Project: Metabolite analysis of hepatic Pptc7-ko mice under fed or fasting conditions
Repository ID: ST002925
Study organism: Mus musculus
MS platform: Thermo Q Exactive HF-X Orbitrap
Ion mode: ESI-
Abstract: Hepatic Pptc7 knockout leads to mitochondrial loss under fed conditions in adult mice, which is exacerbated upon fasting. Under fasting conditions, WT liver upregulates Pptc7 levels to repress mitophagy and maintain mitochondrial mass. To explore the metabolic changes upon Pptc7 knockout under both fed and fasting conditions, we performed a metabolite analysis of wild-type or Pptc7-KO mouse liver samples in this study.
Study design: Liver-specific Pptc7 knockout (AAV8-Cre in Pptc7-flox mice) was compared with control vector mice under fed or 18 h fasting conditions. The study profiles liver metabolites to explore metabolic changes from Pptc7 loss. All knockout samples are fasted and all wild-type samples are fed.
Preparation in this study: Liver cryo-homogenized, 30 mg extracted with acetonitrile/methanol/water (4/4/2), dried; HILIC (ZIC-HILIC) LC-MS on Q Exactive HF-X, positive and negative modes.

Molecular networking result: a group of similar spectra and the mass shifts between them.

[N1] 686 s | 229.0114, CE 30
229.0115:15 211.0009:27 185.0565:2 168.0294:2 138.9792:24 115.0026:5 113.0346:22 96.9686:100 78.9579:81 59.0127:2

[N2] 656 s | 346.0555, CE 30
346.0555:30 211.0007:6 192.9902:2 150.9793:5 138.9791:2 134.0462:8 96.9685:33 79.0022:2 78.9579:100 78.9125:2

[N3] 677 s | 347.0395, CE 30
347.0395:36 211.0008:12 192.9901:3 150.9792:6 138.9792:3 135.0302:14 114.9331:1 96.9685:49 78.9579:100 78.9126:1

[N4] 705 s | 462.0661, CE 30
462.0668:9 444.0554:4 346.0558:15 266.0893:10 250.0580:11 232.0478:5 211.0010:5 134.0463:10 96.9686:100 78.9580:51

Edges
N2 to N3: +0.9841, +O -HN
N2 to N4: +116.0106, +C4H4O4
N1 to N3: +118.0281, +C5H2N4

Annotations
N2: Putatively adenosine 5'-monophosphate (C10H14N5O7P, [M-H]-): Nc1ncnc2c1ncn2C1OC(COP(=O)(O)O)C(O)C1O Could also be 3'-AMP (Nc1ncnc2c1ncn2C1OC(CO)C(OP(=O)(O)O)C1O). Class: Nucleosides, nucleotides, and analogues > Purine nucleotides.
N3: C10H13N4O8P, seen as [M-H]-. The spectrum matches Inosine-5'-monophosphate, C1(COP(=O)(O)O)OC(n2cnc3c(O)ncnc32)C(O)C1O (MSI level 2). Isomers are not excluded. Belongs to Nucleosides, nucleotides, and analogues / Purine nucleotides.
N4: [M-H]- of C14H18N5O11P: N(6)-(1,2-dicarboxyethyl)-AMP, O=C(O)CC(Nc1ncnc2c1ncn2C1OC(COP(=O)(O)O)C(O)C1O)C(=O)O. Class: Purine nucleotides.
N1: Putatively Ribose-5-phosphate (C5H11O8P, [M-H]-): O=CC(O)C(O)C(O)COP(=O)(O)O Could also be O=C(C(O)CO)C(O)COP(=O)(O)O. Compound class: Organic oxygen compounds > Organooxygen compounds.
